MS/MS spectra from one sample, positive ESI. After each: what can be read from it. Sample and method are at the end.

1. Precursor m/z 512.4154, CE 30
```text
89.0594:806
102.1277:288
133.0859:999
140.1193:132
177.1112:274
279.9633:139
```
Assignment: Composition C26H58NO8+; not identified further. Class: Organooxygen compounds. (p = 0.99). Observed at 20.6 min.
Peak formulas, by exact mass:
  m/z 89.0594 C4H9O2+
  m/z 133.0859 C6H13O3+
  m/z 177.1112 C8H17O4+

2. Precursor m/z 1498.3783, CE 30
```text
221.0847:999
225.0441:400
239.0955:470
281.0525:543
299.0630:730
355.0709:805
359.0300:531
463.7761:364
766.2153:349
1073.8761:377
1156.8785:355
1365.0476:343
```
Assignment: Not annotated. Observed at 20.7 min.

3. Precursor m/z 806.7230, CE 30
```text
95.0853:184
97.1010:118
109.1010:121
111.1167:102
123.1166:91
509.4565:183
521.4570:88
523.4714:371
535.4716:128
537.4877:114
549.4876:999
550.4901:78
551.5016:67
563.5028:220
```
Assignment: Ion C50H96NO6+, likely [M+NH4]+ of C50H92O6; structure open. Class: Glycerolipids. (p = 1.00). Observed at 20.7 min.
Peak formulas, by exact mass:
  m/z 95.0853 C7H11+
  m/z 97.1010 C7H13+
  m/z 109.1010 C8H13+
  m/z 111.1167 C8H15+
  m/z 123.1166 C9H15+
  m/z 509.4565 C32H61O4+
  m/z 521.4570 C33H61O4+
  m/z 523.4714 C33H63O4+
  m/z 535.4716 C34H63O4+
  m/z 537.4877 C34H65O4+
  m/z 549.4876 C35H65O4+
  m/z 551.5016 C35H67O4+
  m/z 563.5028 C36H67O4+

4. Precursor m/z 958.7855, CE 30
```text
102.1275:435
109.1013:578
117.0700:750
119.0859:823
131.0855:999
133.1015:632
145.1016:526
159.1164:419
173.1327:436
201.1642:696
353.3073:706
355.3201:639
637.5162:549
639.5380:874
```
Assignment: Composition C62H104NO6+; not identified further. Class: Glycerolipids. (p = 0.99). Observed at 20.6 min.
Peak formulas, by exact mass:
  m/z 109.1013 C8H13+
  m/z 117.0700 C9H9+
  m/z 119.0859 C9H11+
  m/z 131.0855 C10H11+
  m/z 133.1015 C10H13+
  m/z 145.1016 C11H13+
  m/z 159.1164 C12H15+
  m/z 173.1327 C13H17+
  m/z 201.1642 C15H21+
  m/z 353.3073 C25H39N+•
  m/z 355.3201 C22H43O3+
  m/z 637.5162 C42H69O4+
  m/z 639.5380 C45H69NO+•

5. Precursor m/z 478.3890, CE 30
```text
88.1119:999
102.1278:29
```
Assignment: Composition C29H52NO4+; not identified further. Class: Steroids and steroid derivatives. (p = 0.94). Observed at 20.7 min.
Peak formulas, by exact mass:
  m/z 88.1119 C5H14N+

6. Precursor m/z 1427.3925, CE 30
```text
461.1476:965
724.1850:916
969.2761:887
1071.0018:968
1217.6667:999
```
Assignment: No annotation. Observed at 20.6 min.

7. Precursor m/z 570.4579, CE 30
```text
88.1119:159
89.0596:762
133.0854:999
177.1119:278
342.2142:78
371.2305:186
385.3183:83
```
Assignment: Ion C29H64NO9+, likely [M+NH4]+ of C29H60O9; structure open. Class: Organooxygen compounds. (p = 0.94). Observed at 20.7 min.
Peak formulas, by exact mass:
  m/z 89.0596 C4H9O2+
  m/z 133.0854 C6H13O3+
  m/z 177.1119 C8H17O4+
Possible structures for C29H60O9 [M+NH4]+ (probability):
  CCCCCCCCCCCC(C)OCCOCCOCCOCCOCCOCCOCCOCCO 26%
  CCCCCCCCCCCCCOCCOCCOCCOCCOCCOCCOCCOCCO 14%
  CCCCCCCCCCC(CC)OCCOCCOCCOCCOCCOCCOCCOCCO (in silico) 4%
  CCCCCCC(CCCCCC)OCCOCCOCCOCCOCCOCCOCCOCCO (in silico) 3%
  none of these 53%

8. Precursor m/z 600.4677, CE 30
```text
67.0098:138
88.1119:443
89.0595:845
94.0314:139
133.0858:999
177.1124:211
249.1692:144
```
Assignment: Composition C30H66NO10+; not identified further. Class: Organooxygen compounds. (p = 0.90). Observed at 20.7 min.
Peak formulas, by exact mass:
  m/z 89.0595 C4H9O2+
  m/z 133.0858 C6H13O3+
  m/z 177.1124 C8H17O4+
  m/z 249.1692 C12H25O5+

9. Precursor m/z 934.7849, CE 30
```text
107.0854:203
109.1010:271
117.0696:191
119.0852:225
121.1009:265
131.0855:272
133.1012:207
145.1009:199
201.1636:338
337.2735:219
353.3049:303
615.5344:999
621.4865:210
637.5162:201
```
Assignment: triacylglycerol; TG 57:8; C60H100O6; [M+NH4]+. Observed at 20.7 min.
Peak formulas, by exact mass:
  m/z 107.0854 C8H11+
  m/z 109.1010 C8H13+
  m/z 117.0696 C9H9+
  m/z 119.0852 C9H11+
  m/z 121.1009 C9H13+
  m/z 131.0855 C10H11+
  m/z 133.1012 C10H13+
  m/z 145.1009 C11H13+
  m/z 201.1636 C15H21+
  m/z 337.2735 C21H37O3+
  m/z 353.3049 C22H41O3+
  m/z 615.5344 C40H71O4+
  m/z 621.4865 C41H65O4+
  m/z 637.5162 C42H69O4+

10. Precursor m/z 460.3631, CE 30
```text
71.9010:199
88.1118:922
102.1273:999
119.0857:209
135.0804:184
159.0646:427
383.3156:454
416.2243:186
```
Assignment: Composition C25H50NO6+; not identified further. (p = 0.96). Observed at 20.6 min.
Peak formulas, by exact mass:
  m/z 119.0857 C9H11+
  m/z 135.0804 C9H11O+
  m/z 159.0646 C7H11O4+
  m/z 383.3156 C23H43O4+ (loss of C2H7NO2)

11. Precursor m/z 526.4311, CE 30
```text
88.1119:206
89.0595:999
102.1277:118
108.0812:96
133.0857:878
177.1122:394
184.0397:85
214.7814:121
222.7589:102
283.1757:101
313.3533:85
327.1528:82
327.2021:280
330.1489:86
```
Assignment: Composition C27H60NO8+; not identified further. Class: Organooxygen compounds. (p = 0.99). Observed at 20.6 min.

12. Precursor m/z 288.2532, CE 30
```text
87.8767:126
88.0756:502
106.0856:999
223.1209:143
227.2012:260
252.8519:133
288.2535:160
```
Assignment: [M+H]+ of C16H33NO3: Lauryl diethanolamide, CCCCCCCCCCCC(=O)N(CCO)CCO, or an isomer much like it. Class: Fatty Acyls. (p = 0.97). Observed at 20.6 min.
Peak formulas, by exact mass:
  m/z 88.0756 C4H10NO+
  m/z 106.0856 C4H12NO2+
  m/z 227.2012 C14H27O2+ (loss of C2H7NO)
  m/z 288.2535 C16H34NO3+ (precursor)
Possible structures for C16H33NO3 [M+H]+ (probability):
  Lauryl diethanolamide, CCCCCCCCCCCC(=O)N(CCO)CCO 16%
  none of these 84%

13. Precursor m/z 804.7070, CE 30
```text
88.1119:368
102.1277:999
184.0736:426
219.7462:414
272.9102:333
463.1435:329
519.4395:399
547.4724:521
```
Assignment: Level 4: C50H94NO6+. Observed at 20.6 min.
Peak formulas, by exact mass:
  m/z 88.1119 C5H14N+
  m/z 102.1277 C6H16N+
  m/z 184.0736 C9H12O4+•
  m/z 519.4395 C33H59O4+
  m/z 547.4724 C35H63O4+

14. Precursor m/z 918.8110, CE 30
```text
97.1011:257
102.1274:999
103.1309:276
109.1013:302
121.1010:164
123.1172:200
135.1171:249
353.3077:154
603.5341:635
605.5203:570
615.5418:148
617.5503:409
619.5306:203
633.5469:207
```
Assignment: Composition C57H108NO7+; not identified further. Class: Glycerolipids. (p = 0.97). Observed at 20.6 min.
Peak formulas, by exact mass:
  m/z 97.1011 C7H13+
  m/z 109.1013 C8H13+
  m/z 121.1010 C9H13+
  m/z 123.1172 C9H15+
  m/z 135.1171 C10H15+
  m/z 353.3077 C25H39N+•
  m/z 603.5341 C39H71O4+
  m/z 617.5503 C40H73O4+

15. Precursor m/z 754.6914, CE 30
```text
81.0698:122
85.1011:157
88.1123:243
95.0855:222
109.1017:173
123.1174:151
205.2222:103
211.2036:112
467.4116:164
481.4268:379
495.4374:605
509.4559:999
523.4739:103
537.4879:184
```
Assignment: Composition C46H92NO6+; not identified further. Class: Glycerolipids. (p = 1.00). Observed at 20.6 min.
Peak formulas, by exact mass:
  m/z 81.0698 C6H9+
  m/z 85.1011 C6H13+
  m/z 95.0855 C7H11+
  m/z 109.1017 C8H13+
  m/z 123.1174 C9H15+
  m/z 509.4559 C32H61O4+
  m/z 537.4879 C34H65O4+

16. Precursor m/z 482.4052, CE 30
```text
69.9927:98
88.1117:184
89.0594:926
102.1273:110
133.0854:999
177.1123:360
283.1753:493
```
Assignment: Ion C25H56NO7+, likely [M+NH4]+ of C25H52O7; structure open. Class: Organooxygen compounds. (p = 0.93). Observed at 20.6 min.
Peak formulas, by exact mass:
  m/z 283.1753 C12H27O7+
Possible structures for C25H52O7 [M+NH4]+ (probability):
  CCCCCCCCCCCCCOCCOCCOCCOCCOCCOCCO 28%
  CCCCCCCCCCCC(C)OCCOCCOCCOCCOCCOCCO (in silico) 6%
  none of these 66%

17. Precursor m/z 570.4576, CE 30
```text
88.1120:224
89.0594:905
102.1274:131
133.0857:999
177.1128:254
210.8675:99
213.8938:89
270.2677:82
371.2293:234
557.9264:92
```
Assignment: Composition C29H64NO9+; not identified further. Class: Organooxygen compounds. (p = 0.97). Observed at 20.6 min.
Peak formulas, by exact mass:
  m/z 89.0594 C4H9O2+
  m/z 133.0857 C6H13O3+
  m/z 177.1128 C8H17O4+

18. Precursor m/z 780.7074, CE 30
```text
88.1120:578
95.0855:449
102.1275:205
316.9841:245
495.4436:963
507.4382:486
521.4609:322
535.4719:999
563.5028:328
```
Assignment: Composition C48H94NO6+; not identified further. Class: Glycerolipids. (p = 0.99). Observed at 20.7 min.
Peak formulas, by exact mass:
  m/z 95.0855 C7H11+
  m/z 535.4719 C34H63O4+
  m/z 563.5028 C36H67O4+

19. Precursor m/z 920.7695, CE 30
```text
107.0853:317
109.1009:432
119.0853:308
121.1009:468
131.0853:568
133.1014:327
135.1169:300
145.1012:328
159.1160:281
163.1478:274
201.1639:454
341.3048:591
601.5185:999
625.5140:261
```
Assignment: Composition C59H102NO6+; not identified further. Class: Glycerolipids. (p = 1.00). Observed at 20.6 min.
Peak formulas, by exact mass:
  m/z 107.0853 C8H11+
  m/z 109.1009 C8H13+
  m/z 119.0853 C9H11+
  m/z 121.1009 C9H13+
  m/z 131.0853 C10H11+
  m/z 133.1014 C10H13+
  m/z 135.1169 C10H15+
  m/z 145.1012 C11H13+
  m/z 159.1160 C12H15+
  m/z 163.1478 C12H19+
  m/z 201.1639 C15H21+
  m/z 341.3048 C21H41O3+
  m/z 601.5185 C39H69O4+

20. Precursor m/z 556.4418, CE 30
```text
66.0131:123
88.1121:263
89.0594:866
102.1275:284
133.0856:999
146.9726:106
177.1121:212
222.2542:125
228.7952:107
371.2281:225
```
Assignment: Composition C28H62NO9+; not identified further. Class: Organooxygen compounds. (p = 1.00). Observed at 20.6 min.
Peak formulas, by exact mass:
  m/z 89.0594 C4H9O2+
  m/z 133.0856 C6H13O3+
  m/z 177.1121 C8H17O4+

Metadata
Organism: Caenorhabditis elegans
Instrument: Thermo Orbitrap ID-X Tribrid
Material: whole worms (day 1 adults)
Medium: NGM plates with OP50, 51 mM NaCl
Method: positive mode lipidomics, C18
Genotype: wild type
Time: day 1 adult
This injection: sample source: C.Elegans tissue
Dataset: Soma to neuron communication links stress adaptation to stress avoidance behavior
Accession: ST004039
